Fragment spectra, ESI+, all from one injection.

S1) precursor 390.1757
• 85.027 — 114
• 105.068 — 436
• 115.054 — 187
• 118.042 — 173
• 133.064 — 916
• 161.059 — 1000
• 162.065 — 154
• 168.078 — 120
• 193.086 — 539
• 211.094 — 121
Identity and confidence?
[M+NH4]+ of C17H24O9: Syringin, COc1cc(C=CCO)cc(OC)c1OC1OC(CO)C(O)C(O)C1O, or an isomer much like it. Eluted at 1.8 min.
Candidates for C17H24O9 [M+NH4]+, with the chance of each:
  Syringin, COc1cc(C=CCO)cc(OC)c1OC1OC(CO)C(O)C(O)C1O 0.47
  COc1cc(C=CCO)cc(CO)c1OC1OC(CO)C(O)C(O)C1O 0.06
  COc1cc(OC2OC(CO)C(O)C(O)C2O)c(OC)cc1C=CCO (in silico) 0.04
  COc1cc(C=CCO)c(OC)c(OC2OC(CO)C(O)C(O)C2O)c1 0.03
  C=CC(O)c1cc(OC)c(OC2OC(CO)C(O)C(O)C2O)c(OC)c1 0.03
  none of these 0.37
Assigned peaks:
  211.094 C11H15O4+
  193.086 C11H13O3+
  161.059 C10H9O2+
  133.064 C9H9O+
  115.054 C9H7+
  105.068 C8H9+
  85.027 C4H5O2+

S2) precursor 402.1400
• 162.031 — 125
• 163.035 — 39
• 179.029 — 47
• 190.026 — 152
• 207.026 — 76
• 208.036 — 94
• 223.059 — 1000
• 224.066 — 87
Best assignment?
[M+NH4]+ of C17H20O10: COc1cc2ccc(=O)oc2c(OC2OC(CO)C(O)C(O)C2O)c1OC, or an isomer much like it. Class: Coumarins and derivatives. Eluted at 1.9 min.
Candidates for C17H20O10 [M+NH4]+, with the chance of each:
  Calycanthoside, COc1cc2ccc(=O)oc2c(OC)c1OC1OC(CO)C(O)C(O)C1O 0.30
  COc1cc2ccc(=O)oc2c(OC2OC(CO)C(O)C(O)C2O)c1OC 0.11
  none of these 0.59
Assigned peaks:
  223.059 C11H11O5+
  207.026 C10H7O5+

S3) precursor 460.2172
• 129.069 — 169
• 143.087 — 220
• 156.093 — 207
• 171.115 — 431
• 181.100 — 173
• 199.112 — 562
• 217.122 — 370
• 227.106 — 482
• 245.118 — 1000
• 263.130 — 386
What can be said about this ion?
Composition C21H34NO10+; not identified further. Class: Prenol lipids. Eluted at 2.0 min.
Assigned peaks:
  245.118 C15H17O3+
  227.106 C15H15O2+
  217.122 C14H17O2+
  199.112 C14H15O+
  181.100 C14H13+
  171.115 C13H15+
  143.087 C11H11+
  129.069 C10H9+

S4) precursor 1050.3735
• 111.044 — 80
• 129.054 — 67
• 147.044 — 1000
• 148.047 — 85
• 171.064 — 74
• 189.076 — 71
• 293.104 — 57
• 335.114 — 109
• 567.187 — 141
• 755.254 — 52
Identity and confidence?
[M+NH4]+ of C49H60O24: CC(=O)OC1C(C)OC(OC2C(C)OC(OC3C(C)OC(c4c(O)cc(OC5OC(CO)C(O)C5O)c(C(=O)CCc5ccc(O)cc5)c4O)C(O)C3O)C(O)C2OC(=O)C=Cc2ccc(O)cc2)C(O)C1O, or an isomer much like it. Class: Linear 1,3-diarylpropanoids. Eluted at 2.7 min.
Candidates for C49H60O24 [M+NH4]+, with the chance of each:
  CC(=O)OC1C(OC2C(C)OC(Oc3cc(O)c(C4OCC(O)C(O)C4OC4OC(C)C(O)C(O)C4O)c(O)c3C(=O)CCc3ccc(O)cc3)C(OC(=O)C=Cc3ccc(O)cc3)C2O)OC(C)C(O)C1O 0.25
  CC(=O)OC1C(O)C(C)OC(OC2C(C)OC(OC3C(C)OC(c4c(O)cc(OC5OC(CO)C(O)C5O)c(C(=O)CCc5ccc(O)cc5)c4O)C(O)C3O)C(O)C2OC(=O)C=Cc2ccc(O)cc2)C1O 0.13
  CC(=O)OC1C(C)OC(OC2C(C)OC(OC3C(C)OC(c4c(O)cc(OC5OC(CO)C(O)C5O)c(C(=O)CCc5ccc(O)cc5)c4O)C(O)C3O)C(O)C2OC(=O)C=Cc2ccc(O)cc2)C(O)C1O 0.07
  none of these 0.55
Assigned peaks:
  189.076 C8H13O5+
  171.064 C8H11O4+
  147.044 C9H7O2+
  129.054 C6H9O3+
  111.044 C6H7O2+

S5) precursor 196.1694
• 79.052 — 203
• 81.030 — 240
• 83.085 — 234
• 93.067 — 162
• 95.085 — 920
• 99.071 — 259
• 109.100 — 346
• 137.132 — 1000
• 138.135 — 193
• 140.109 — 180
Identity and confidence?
Composition C12H22NO+; not identified further. Eluted at 3.3 min.
Assigned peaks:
  137.132 C10H17+
  109.100 C8H13+
  95.085 C7H11+
  83.085 C6H11+

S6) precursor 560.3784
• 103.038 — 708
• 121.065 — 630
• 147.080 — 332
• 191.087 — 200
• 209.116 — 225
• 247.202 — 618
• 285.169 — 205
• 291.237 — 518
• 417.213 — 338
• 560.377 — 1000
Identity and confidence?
Composition C29H54NO9+; not identified further. Eluted at 4.1 min.
Assigned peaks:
  560.377 precursor
  417.213 C20H33O9+
  285.169 C15H25O5+
  209.116 C12H17O3+
  191.087 C15H11+
  147.080 C10H11O+
  121.065 C8H9O+
  103.038 C4H7O3+

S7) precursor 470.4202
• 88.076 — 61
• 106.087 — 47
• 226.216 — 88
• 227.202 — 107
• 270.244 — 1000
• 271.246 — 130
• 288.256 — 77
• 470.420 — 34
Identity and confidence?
C28H56NO4+; most likely C28H55NO4 as [M+H]+. No structure assigned. Class: Fatty Acyls. Eluted at 5.4 min.
Candidates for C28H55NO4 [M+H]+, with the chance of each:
  2-[dodecanoyl(2-hydroxyethyl)amino]ethyl dodecanoate, CCCCCCCCCCCC(=O)OCCN(CCO)C(=O)CCCCCCCCCCC 0.43
  2-(2-dodecanoyloxyethylamino)ethyl dodecanoate, CCCCCCCCCCCC(=O)OCCNCCOC(=O)CCCCCCCCCCC 0.08
  none of these 0.49
Assigned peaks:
  470.420 precursor
  288.256 C16H34NO3+
  270.244 C16H32NO2+
  227.202 C14H27O2+
  226.216 C14H28NO+
  106.087 C4H12NO2+
  88.076 C4H10NO+

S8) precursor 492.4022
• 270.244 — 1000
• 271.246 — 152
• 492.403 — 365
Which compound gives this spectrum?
C28H55NNaO4+; most likely C28H55NO4 as [M+Na]+. No structure assigned. Class: Fatty Acyls. This ion alone may not settle the call. Eluted at 5.4 min.
Assigned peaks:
  492.403 precursor
  270.244 C16H32NO2+

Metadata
Acquired on: Maxis II HD Bruker q-TOF
Sample: material: (2E)-4,6,8-trimethylnona-2,7-dienoic acid; run type: standard
Title: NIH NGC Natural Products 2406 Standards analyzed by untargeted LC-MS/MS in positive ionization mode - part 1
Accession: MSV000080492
